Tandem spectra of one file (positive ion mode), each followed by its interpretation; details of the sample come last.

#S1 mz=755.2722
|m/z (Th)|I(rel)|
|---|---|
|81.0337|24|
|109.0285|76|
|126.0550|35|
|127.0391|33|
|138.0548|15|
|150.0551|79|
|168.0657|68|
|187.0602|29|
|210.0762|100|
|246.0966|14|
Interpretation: Tentative composition C30H47N2O20+. Observed at 3.3 min.

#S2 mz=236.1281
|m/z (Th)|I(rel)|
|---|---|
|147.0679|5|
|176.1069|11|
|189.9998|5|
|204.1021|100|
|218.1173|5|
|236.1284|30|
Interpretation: Fragments: 218.1173 C13H16NO2+, 204.1021 C12H14NO2+, 176.1069 C11H14NO+. C13H18NO3+; most likely C13H17NO3 as [M+H]+. No structure assigned. Observed at 3.9 min.

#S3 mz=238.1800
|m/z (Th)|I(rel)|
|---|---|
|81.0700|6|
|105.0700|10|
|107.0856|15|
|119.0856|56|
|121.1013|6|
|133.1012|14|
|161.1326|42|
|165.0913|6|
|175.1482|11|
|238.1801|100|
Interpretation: Fragment formulas: 161.1326 C12H17+, 119.0856 C9H11+. Composition C14H24NO2+; not identified further. Observed at 4.6 min.

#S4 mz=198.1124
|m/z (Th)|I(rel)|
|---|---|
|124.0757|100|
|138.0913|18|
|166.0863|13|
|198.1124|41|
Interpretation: C10H16NO3+; most likely C10H15NO3 as [M+H]+. No structure assigned. Observed at 5.0 min.

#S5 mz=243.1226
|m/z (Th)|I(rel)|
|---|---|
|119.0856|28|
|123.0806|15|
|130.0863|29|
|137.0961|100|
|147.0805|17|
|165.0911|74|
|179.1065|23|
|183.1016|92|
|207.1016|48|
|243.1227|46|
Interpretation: Main product ions: 207.1016 C12H15O3+, 183.1016 C10H15O3+, 165.0911 C10H13O2+, 137.0961 C9H13O+. Formula only (level 4): C12H18O5, [M+H]+. Observed at 3.5 min.

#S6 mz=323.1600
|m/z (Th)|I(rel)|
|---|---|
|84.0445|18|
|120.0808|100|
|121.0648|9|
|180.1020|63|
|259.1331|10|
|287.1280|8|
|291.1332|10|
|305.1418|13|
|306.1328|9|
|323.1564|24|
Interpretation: Peaks explained: 180.1020 C10H14NO2+, 120.0808 C8H10N+, 84.0445 C4H6NO+. C16H23N2O5+; most likely C16H22N2O5 as [M+H]+. No structure assigned. Likely class: Carboxylic acids and derivatives. Observed at 4.6 min.
Candidates for C16H22N2O5 [M+H]+, with the chance of each: 0.19 COC(=O)C(N)CCC(=O)NC(Cc1ccccc1)C(=O)OC (in silico); 0.81 not listed

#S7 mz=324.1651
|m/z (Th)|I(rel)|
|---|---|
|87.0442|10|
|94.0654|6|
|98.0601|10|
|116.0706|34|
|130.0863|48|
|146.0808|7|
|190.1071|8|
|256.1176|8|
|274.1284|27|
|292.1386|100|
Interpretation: Fragment formulas: 292.1386 C12H22NO7+, 274.1284 C12H20NO6+, 130.0863 C6H12NO2+, 116.0706 C5H10NO2+. Composition C13H26NO8+; not identified further. Likely class: Organooxygen compounds. Observed at 0.9 min.

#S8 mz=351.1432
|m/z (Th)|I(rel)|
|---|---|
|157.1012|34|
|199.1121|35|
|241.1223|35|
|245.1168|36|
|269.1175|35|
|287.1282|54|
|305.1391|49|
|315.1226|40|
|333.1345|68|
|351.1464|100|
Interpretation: No confident match or formula. Observed at 4.9 min.

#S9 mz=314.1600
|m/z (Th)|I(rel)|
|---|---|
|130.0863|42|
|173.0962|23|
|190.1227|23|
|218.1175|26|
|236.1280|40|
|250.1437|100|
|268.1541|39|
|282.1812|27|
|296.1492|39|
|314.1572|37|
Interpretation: Peaks explained: 296.1492 C15H22NO5+, 268.1541 C14H22NO4+, 250.1437 C14H20NO3+, 236.1280 C13H18NO3+, 218.1175 C13H16NO2+, 130.0863 C6H12NO2+. Composition C15H24NO6+; not identified further. Observed at 4.0 min.

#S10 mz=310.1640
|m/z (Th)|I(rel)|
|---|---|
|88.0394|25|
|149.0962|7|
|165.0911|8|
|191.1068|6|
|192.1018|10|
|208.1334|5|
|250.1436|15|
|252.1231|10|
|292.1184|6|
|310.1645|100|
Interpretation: Assigned ions: 252.1231 C13H18NO4+, 250.1436 C14H20NO3+, 192.1018 C11H14NO2+, 165.0911 C10H13O2+, 149.0962 C10H13O+, 88.0394 C3H6NO2+. Composition C16H24NO5+; not identified further. Observed at 3.1 min.

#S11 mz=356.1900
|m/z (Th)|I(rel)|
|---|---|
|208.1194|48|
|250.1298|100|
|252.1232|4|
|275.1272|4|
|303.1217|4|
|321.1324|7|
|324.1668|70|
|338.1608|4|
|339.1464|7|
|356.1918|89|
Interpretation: Not annotated. Observed at 4.6 min.

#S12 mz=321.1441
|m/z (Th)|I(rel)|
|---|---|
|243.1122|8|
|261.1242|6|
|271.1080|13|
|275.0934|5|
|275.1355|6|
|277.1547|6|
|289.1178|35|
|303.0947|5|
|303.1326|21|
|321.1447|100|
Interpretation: Peaks explained: 289.1178 C15H17N2O4+, 271.1080 C15H15N2O3+, 243.1122 C14H15N2O2+. Composition C16H21N2O5+; not identified further. Observed at 3.4 min.

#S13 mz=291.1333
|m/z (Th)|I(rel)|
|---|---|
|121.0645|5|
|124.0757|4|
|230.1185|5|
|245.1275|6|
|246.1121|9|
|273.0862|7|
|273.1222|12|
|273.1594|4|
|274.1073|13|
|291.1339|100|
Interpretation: Assigned ions: 274.1073 C15H16NO4+, 246.1121 C14H16NO3+. Composition C15H19N2O4+; not identified further. Observed at 3.2 min.

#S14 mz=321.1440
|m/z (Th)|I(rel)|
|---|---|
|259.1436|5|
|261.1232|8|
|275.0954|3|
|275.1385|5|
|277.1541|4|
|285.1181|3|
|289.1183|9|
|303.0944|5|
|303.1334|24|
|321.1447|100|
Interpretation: Assigned ions: 303.1334 C16H19N2O4+, 289.1183 C15H17N2O4+. Composition C16H21N2O5+; not identified further. Observed at 3.0 min.

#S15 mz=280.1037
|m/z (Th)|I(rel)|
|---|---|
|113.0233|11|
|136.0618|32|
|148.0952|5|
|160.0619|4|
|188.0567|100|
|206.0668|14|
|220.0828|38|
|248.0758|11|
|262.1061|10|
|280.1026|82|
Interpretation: Peaks explained: 220.0828 C9H10N5O2+, 206.0668 C8H8N5O2+, 188.0567 C8H6N5O+, 160.0619 C7H6N5+, 136.0618 C5H6N5+, 113.0233 C5H5O3+. C11H14N5O4+; most likely C11H13N5O4 as [M+H]+. No structure assigned. Observed at 3.1 min.
Candidates for C11H13N5O4 [M+H]+, with the chance of each: 0.17 COC(=O)CC(Nc1ncnc2nc[nH]c12)C(=O)OC (in silico); 0.83 not listed

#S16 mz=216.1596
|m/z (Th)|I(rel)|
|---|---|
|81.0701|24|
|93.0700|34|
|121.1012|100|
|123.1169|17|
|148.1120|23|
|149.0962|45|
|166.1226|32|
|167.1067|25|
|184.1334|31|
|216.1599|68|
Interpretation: Fragments: 166.1226 C10H16NO+, 149.0962 C10H13O+, 121.1012 C9H13+, 93.0700 C7H9+. C11H22NO3+; most likely C11H21NO3 as [M+H]+. No structure assigned. Observed at 4.3 min.

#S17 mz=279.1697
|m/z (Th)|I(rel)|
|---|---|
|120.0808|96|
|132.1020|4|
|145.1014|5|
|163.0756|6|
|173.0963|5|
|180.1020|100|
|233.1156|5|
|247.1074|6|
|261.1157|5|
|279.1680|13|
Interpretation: Fragment formulas: 180.1020 C10H14NO2+, 173.0963 C12H13O+, 163.0756 C10H11O2+, 132.1020 C6H14NO2+, 120.0808 C8H10N+. C15H23N2O3+; most likely C15H22N2O3 as [M+H]+. No structure assigned. Likely class: Carboxylic acids and derivatives. Observed at 4.7 min.
Candidates for C15H22N2O3 [M+H]+, with the chance of each: 0.18 COC(=O)C(Cc1ccccc1)NC(=O)C(N)C(C)C; 0.82 not listed

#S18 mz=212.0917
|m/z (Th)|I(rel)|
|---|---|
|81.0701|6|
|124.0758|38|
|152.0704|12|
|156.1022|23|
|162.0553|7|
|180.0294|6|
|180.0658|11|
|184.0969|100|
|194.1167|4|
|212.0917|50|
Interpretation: Main product ions: 184.0969 C9H14NO3+, 180.0658 C9H10NO3+, 162.0553 C9H8NO2+, 156.1022 C8H14NO2+, 152.0704 C8H10NO2+, 124.0758 C7H10NO+. Composition C10H14NO4+; not identified further. Observed at 4.7 min.

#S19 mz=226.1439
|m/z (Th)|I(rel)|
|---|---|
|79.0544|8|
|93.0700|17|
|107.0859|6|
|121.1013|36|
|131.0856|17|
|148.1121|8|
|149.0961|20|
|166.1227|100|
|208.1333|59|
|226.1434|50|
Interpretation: Main product ions: 208.1333 C12H18NO2+, 166.1227 C10H16NO+, 149.0961 C10H13O+, 131.0856 C10H11+, 121.1013 C9H13+, 93.0700 C7H9+. Composition C12H20NO3+; not identified further. Observed at 4.5 min.

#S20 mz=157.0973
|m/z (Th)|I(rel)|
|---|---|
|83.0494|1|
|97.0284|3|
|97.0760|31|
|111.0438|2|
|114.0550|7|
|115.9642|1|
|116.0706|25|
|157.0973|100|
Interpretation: Fragments: 116.0706 C5H10NO2+, 114.0550 C5H8NO2+, 111.0438 C6H7O2+, 97.0760 C5H9N2+, 97.0284 C5H5O2+, 83.0494 C5H7O+. Composition C7H13N2O2+; not identified further. Observed at 0.9 min.

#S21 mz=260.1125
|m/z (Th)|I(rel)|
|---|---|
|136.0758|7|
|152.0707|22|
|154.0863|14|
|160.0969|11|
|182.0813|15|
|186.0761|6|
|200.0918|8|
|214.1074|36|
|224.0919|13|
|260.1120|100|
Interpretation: Assigned ions: 214.1074 C10H16NO4+, 182.0813 C9H12NO3+, 152.0707 C8H10NO2+. C11H18NO6+; most likely C11H17NO6 as [M+H]+. No structure assigned. Likely class: Carboxylic acids and derivatives. Observed at 1.1 min.

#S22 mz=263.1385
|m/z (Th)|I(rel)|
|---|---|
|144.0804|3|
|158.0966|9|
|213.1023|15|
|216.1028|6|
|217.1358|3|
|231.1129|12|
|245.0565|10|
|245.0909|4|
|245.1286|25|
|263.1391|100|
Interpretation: Assigned ions: 245.1286 C14H17N2O2+, 231.1129 C13H15N2O2+, 213.1023 C13H13N2O+. Composition C14H19N2O3+; not identified further. Observed at 2.9 min.

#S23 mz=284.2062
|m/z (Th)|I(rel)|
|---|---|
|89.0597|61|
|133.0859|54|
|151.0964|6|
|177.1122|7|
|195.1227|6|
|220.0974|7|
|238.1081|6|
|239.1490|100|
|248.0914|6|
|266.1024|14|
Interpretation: Assigned ions: 239.1490 C10H23O6+, 133.0859 C6H13O3+, 89.0597 C4H9O2+. C12H30NO6+; most likely C12H26O6 as [M+NH4]+. No structure assigned. Likely class: Organooxygen compounds. Observed at 2.4 min.
Candidates for C12H26O6 [M+NH4]+, with the chance of each: 0.41 3,6,9,12,15-Pentaoxaheptadecan-1-ol, CCOCCOCCOCCOCCOCCO; 0.59 not listed

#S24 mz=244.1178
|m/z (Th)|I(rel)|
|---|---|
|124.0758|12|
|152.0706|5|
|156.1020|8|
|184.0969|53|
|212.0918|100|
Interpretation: Main product ions: 212.0918 C10H14NO4+, 184.0969 C9H14NO3+, 156.1020 C8H14NO2+, 152.0706 C8H10NO2+, 124.0758 C7H10NO+. C11H18NO5+; most likely C11H17NO5 as [M+H]+. No structure assigned. Likely class: Carboxylic acids and derivatives. Observed at 4.7 min.

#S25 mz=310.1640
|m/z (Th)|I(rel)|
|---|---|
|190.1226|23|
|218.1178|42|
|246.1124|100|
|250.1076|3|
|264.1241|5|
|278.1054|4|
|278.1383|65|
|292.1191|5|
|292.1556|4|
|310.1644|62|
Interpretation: Fragment formulas: 278.1383 C15H20NO4+, 246.1124 C14H16NO3+. Composition C16H24NO5+; not identified further. Observed at 4.9 min.

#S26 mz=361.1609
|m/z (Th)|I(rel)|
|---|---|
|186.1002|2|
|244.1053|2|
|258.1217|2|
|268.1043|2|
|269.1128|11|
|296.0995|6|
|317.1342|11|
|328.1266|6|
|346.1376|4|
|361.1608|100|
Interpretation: Peaks explained: 317.1342 C13H21N2O7+, 269.1128 C12H17N2O5+. C15H25N2O8+; most likely C15H24N2O8 as [M+H]+. No structure assigned. Observed at 0.9 min.
Candidates for C15H24N2O8 [M+H]+, with the chance of each: 0.06 COC1=C(NC(C(=O)O)C(C)O)CC(O)(CO)CC1=NC=C(O)CO (in silico); 0.04 COC1=C(NCC(C)=O)CC(O)(CO)C(O)C1=NC(C(=O)O)C(C)O; 0.90 not listed

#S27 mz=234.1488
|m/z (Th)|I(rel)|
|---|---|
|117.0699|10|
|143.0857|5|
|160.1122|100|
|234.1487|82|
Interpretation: Fragment formulas: 160.1122 C11H14N+, 143.0857 C11H11+, 117.0699 C9H9+. Composition C14H20NO2+; not identified further. Observed at 4.2 min.

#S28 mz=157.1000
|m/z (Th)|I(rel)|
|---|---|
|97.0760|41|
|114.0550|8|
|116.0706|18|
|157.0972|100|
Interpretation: Fragment formulas: 116.0706 C5H10NO2+, 114.0550 C5H8NO2+, 97.0760 C5H9N2+. Composition C7H13N2O2+; not identified further. Observed at 0.7 min.

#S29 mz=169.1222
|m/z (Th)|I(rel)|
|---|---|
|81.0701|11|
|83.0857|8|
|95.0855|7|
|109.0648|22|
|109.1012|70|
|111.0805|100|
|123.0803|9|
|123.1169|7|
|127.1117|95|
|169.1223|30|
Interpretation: Fragments: 127.1117 C8H15O+, 111.0805 C7H11O+, 109.1012 C8H13+. Composition C10H17O2+; not identified further. Observed at 4.5 min.

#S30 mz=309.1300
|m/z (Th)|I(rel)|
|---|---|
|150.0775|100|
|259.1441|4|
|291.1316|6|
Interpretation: C12H17N6O4+; most likely C12H16N6O4 as [M+H]+. No structure assigned. Likely class: Purine nucleosides. Observed at 3.7 min.
Candidates for C12H16N6O4 [M+H]+, with the chance of each: 0.27 CNC(=O)C1OC(n2cnc3c(NC)ncnc32)C(O)C1O; 0.73 not listed

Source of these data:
Source given for the study: environmental samples
MS platform: Q Exactive
Sample: method: C18 reverse phase, positive ESI, Q Exactive; material: seawater dissolved organic matter; extract: PPL solid-phase extraction, methanol elution; latitude and longitude as deposited: 34.85 N, 121.59 W
Study: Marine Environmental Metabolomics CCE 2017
